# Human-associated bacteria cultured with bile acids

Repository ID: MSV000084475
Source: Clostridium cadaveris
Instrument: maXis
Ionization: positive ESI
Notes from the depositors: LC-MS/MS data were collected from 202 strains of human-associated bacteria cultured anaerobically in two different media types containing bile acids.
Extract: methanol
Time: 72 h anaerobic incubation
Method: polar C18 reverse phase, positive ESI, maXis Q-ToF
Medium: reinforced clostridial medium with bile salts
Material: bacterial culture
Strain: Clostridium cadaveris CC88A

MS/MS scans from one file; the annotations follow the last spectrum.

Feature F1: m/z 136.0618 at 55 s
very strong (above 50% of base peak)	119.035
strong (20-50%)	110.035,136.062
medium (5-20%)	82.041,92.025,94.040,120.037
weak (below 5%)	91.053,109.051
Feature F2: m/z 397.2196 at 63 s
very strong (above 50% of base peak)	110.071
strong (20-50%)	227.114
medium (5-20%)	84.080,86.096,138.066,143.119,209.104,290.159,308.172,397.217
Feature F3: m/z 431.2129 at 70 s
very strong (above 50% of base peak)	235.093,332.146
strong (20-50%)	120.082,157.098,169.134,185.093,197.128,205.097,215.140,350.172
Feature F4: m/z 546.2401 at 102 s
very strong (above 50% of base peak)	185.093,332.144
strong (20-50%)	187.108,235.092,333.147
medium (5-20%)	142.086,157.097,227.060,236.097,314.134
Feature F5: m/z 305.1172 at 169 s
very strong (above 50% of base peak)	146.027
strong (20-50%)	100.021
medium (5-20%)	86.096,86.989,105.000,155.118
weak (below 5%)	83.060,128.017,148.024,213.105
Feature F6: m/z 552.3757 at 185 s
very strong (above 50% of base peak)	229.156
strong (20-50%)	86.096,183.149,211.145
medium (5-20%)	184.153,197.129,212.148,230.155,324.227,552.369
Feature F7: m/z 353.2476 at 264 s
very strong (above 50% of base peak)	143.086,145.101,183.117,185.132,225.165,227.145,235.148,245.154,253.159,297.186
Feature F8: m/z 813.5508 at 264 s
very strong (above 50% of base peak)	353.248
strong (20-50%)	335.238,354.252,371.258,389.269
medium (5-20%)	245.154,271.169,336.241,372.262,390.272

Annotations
F1 (136.0618): Ion formula C5H6N5+; adduct and structure open. Likely class: Imidazopyrimidines.
Peaks: 82.041: C3H4N3+ (C2H2N2 lost); 92.025: C4H2N3+ (CH4N2 lost); 94.040: C4H4N3+ (CH2N2 lost); 119.035: C5H3N4+ (NH3 lost); 136.062: precursor
F2 (397.2196): Likely formula C17H28N6O5 ([M+H]+, ion C17H29N6O5+).
Peaks: 84.080: C5H10N+; 86.096: C5H12N+; 110.071: C5H8N3+; 138.066: C6H8N3O+; 143.119: C7H15N2O+; 209.104: C9H13N4O2+; 227.114: C9H15N4O3+; 308.172: C14H22N5O3+ (C3H7NO2 lost); 397.217: precursor
Ranked candidates for C17H28N6O5 [M+H]+: CC(C)CC(NC(=O)CN)C(=O)NC(Cc1cnc[nH]1)C(=O)NC(C)C(=O)O (in silico) 0.12; CCC(C)C(NC(=O)CN)C(=O)NC(Cc1cnc[nH]1)C(=O)NC(C)C(=O)O (in silico) 0.10; other 0.78
F3 (431.2129): Likely formula C18H30N4O8 ([M+H]+, ion C18H31N4O8+).
Peaks: 120.082: C8H10N+; 157.098: C7H13N2O2+; 169.134: C9H17N2O+; 185.093: C8H13N2O3+; 197.128: C10H17N2O2+; 205.097: C11H13N2O2+; 235.093: C8H15N2O6+; 332.146: C13H22N3O7+ (C5H9NO lost); 350.172: C17H24N3O5+ (CH7NO3 lost)
Ranked candidates for C18H30N4O8 [M+H]+: CC(C)C(N)C(=O)N1CCCC1C(=O)NC(CO)C(=O)NC(CCC(=O)O)C(=O)O (in silico) 0.17; other 0.83
F4 (546.2401): Likely formula C22H35N5O11 ([M+H]+, ion C22H36N5O11+).
Peaks: 142.086: C7H12NO2+; 157.097: C7H13N2O2+; 185.093: C8H13N2O3+; 187.108: C8H15N2O3+; 235.092: C8H15N2O6+; 314.134: C13H20N3O6+
Ranked candidates for C22H35N5O11 [M+H]+: CC(C)C(NC(=O)C(N)CC(=O)O)C(=O)N1CCCC1C(=O)NC(CO)C(=O)NC(CCC(=O)O)C(=O)O (in silico) 0.22; other 0.78
F5 (305.1172): Likely formula C12H20N2O5S ([M+H]+, ion C12H21N2O5S+).
Peaks: 86.096: C5H12N+; 100.021: C4H6NS+; 105.000: C3H5O2S+; 146.027: C5H8NO2S+; 155.118: C8H15N2O+
F6 (552.3757): Likely formula C28H49N5O6 ([M+H]+, ion C28H50N5O6+).
Peaks: 86.096: C5H12N+; 183.149: C10H19N2O+; 197.129: C10H17N2O2+; 211.145: C11H19N2O2+; 229.156: C11H21N2O3+
Ranked candidates for C28H49N5O6 [M+H]+: CC(C)CC(N)C(=O)N1CCCC1C(=O)NC(CC(C)C)C(=O)N1CCCC1C(=O)NC(CC(C)C)C(=O)O 0.33; CCC(C)C(N)C(=O)N1CCCC1C(=O)NC(C(=O)N1CCCC1C(=O)NC(C(=O)O)C(C)CC)C(C)CC (in silico) 0.10; other 0.57
F7 (353.2476): Ion formula C24H33O2+; adduct and structure open. Likely class: Steroids and steroid derivatives.
Peaks: 143.086: C11H11+; 145.101: C11H13+; 183.117: C14H15+; 185.132: C14H17+; 225.165: C17H21+; 235.148: C18H19+; 245.154: C16H21O2+; 253.159: C18H21O+; 297.186: C20H25O2+ (C4H8 lost)
F8 (813.5508): Ion formula C48H77O10+; adduct and structure open.
Peaks: 245.154: C16H21O2+; 271.169: C18H23O2+; 335.238: C24H31O+; 353.248: C24H33O2+; 371.258: C24H35O3+; 389.269: C24H37O4+
